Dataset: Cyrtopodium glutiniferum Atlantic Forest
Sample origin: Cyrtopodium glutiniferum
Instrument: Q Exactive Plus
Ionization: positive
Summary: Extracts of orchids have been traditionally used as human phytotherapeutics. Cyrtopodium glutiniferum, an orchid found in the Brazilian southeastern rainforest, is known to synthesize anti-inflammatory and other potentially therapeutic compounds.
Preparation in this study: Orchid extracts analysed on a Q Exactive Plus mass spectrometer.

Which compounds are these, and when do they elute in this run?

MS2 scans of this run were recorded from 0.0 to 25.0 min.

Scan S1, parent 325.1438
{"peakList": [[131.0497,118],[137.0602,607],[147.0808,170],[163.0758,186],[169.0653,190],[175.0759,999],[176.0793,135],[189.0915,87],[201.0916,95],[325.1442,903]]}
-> The ion is C20H21O4+. Observed at 11.3 min.

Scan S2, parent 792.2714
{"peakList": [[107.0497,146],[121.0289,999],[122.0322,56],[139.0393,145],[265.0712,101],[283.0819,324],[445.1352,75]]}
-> C37H46NO18+; most likely C37H42O18 as [M+NH4]+. No structure assigned. Observed at 11.6 min.

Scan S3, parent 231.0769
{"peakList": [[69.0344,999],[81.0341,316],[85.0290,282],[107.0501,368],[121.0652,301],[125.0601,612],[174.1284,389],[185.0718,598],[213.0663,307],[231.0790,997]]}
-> The ion is C12H11N2O3+. Observed at 11.1 min.

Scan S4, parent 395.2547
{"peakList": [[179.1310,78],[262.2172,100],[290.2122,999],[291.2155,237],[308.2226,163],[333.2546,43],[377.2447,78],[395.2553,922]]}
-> C21H35N2O5+; most likely C21H34N2O5 as [M+H]+. No structure assigned. Observed at 11.9 min.

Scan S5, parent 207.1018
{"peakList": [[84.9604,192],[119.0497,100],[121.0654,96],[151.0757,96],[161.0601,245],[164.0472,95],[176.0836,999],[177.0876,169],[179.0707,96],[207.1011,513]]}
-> The ion is C12H15O3+. Observed at 11.6 min.

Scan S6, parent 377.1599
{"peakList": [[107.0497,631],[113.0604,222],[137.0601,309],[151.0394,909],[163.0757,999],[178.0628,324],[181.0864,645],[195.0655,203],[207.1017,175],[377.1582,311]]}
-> C20H25O7+; most likely C20H24O7 as [M+H]+. No structure assigned. Observed at 11.5 min.
Possible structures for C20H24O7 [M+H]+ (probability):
  COc1cc(C(=O)C(CO)Oc2ccc(CCCO)cc2OC)ccc1O (in silico) 0.14
  something else 0.86

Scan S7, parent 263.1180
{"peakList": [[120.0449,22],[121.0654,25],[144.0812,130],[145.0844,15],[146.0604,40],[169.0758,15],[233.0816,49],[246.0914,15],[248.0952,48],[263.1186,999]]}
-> C17H15N2O+; most likely C17H14N2O as [M+H]+. No structure assigned. Observed at 11.6 min.
Possible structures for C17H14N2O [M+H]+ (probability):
  2-(4,9-dihydro-3H-pyrido[3,4-b]indol-1-yl)phenol, Oc1ccccc1C1=NCCc2c1[nH]c1ccccc21 0.18
  Oc1ccc(C2=NCCc3c2[nH]c2ccccc32)cc1 (in silico) 0.09
  something else 0.73

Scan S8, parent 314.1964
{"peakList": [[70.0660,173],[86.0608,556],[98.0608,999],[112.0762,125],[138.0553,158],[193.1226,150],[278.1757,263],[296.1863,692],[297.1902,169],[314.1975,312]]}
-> C16H28NO5+; most likely C16H27NO5 as [M+H]+. No structure assigned. Observed at 11.5 min.

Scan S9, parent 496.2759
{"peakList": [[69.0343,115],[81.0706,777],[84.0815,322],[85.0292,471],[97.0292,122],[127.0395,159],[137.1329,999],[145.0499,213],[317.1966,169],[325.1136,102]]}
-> The ion is C22H42NO11+. Observed at 11.3 min.

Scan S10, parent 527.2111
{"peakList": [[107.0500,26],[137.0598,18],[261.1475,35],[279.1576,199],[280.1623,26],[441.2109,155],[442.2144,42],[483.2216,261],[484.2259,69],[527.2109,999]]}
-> C23H36NaO12+; most likely C23H36O12 as [M+Na]+. No structure assigned. Observed at 11.2 min.

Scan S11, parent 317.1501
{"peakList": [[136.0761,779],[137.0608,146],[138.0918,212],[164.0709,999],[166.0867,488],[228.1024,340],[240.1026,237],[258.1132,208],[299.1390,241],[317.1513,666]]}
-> C17H21N2O4+; most likely C17H20N2O4 as [M+H]+. No structure assigned. Observed at 11.6 min.
Possible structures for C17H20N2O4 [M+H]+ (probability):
  Cc1ncc(CO)c(CNC(Cc2ccccc2)C(=O)O)c1O 0.14
  something else 0.86

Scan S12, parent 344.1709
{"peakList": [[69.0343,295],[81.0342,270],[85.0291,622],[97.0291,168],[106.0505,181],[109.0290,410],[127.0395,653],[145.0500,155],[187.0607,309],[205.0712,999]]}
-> C16H26NO7+; most likely C16H22O7 as [M+NH4]+. No structure assigned. Observed at 11.9 min.
Possible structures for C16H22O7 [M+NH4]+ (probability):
  CC(=O)OCC1OC(OCCc2ccccc2)C(O)C(O)C1O (in silico) 0.16
  something else 0.84

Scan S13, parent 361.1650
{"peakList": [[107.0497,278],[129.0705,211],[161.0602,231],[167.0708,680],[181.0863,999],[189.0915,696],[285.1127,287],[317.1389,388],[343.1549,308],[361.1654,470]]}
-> The ion is C20H25O6+. Observed at 11.9 min.

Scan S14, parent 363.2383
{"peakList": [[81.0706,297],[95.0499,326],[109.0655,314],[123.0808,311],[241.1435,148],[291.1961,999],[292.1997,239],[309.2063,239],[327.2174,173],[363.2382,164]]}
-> C18H35O7+; most likely C18H34O7 as [M+H]+. No structure assigned. Observed at 11.2 min.

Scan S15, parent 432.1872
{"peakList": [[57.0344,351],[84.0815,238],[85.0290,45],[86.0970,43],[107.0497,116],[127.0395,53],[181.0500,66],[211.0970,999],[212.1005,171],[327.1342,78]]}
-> The ion is C19H30NO10+. Observed at 11.3 min.

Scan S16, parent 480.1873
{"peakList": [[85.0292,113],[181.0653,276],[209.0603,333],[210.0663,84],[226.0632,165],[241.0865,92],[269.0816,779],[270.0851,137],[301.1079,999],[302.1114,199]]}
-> C23H30NO10+; most likely C23H26O10 as [M+NH4]+. No structure assigned. Observed at 11.2 min.

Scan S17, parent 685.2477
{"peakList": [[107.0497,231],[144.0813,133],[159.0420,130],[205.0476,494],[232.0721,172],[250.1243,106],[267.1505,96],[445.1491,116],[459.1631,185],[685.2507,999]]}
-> C33H42NaO14+; most likely C33H42O14 as [M+Na]+. No structure assigned. Observed at 11.8 min.

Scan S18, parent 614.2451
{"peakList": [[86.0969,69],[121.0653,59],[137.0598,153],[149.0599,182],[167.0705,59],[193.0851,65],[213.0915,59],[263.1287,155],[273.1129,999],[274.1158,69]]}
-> C28H40NO14+; most likely C28H36O14 as [M+NH4]+. No structure assigned. Observed at 11.8 min.

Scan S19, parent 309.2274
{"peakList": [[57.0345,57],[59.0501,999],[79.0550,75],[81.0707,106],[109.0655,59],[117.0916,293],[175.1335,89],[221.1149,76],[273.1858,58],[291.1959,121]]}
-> C15H33O6+; most likely C15H32O6 as [M+H]+. No structure assigned. Likely class: Organooxygen compounds. Observed at 11.6 min.

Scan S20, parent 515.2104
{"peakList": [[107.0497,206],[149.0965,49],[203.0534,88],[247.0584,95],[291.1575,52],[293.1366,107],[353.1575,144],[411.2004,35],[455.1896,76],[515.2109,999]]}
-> C22H36NaO12+; most likely C22H36O12 as [M+Na]+. No structure assigned. Observed at 11.8 min.

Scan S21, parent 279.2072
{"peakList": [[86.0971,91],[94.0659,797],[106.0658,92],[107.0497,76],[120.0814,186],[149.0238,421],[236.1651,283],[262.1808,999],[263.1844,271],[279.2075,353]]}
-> The ion is C16H27N2O2+. Observed at 11.2 min.

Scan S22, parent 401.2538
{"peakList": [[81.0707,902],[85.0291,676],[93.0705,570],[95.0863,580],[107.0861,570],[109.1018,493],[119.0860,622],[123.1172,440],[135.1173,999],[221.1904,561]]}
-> C21H37O7+; most likely C21H36O7 as [M+H]+. No structure assigned. Observed at 11.5 min.

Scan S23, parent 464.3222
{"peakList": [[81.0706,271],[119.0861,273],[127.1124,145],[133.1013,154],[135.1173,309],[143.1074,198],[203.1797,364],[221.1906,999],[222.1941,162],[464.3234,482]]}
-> C23H46NO8+; most likely C23H42O8 as [M+NH4]+. No structure assigned. Observed at 11.5 min.

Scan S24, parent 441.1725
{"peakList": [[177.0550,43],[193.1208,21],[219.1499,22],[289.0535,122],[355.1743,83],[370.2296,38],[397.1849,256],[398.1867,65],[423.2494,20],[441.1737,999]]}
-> C19H30NaO10+; most likely C19H30O10 as [M+Na]+. No structure assigned. Observed at 11.3 min.

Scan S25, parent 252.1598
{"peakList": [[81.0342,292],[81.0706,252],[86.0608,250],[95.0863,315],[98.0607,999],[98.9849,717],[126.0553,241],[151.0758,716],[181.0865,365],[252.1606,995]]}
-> The ion is C14H22NO3+. Observed at 11.9 min.

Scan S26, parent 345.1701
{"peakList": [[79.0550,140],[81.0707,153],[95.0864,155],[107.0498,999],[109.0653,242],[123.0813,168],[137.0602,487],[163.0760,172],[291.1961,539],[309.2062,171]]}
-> C20H25O5+; most likely C20H24O5 as [M+H]+. No structure assigned. Observed at 11.5 min.

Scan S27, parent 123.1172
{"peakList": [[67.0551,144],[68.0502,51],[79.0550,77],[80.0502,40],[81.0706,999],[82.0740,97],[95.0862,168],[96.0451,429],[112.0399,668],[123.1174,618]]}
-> The ion is C9H15+. Possibly formed in the source. Observed at 11.5 min.
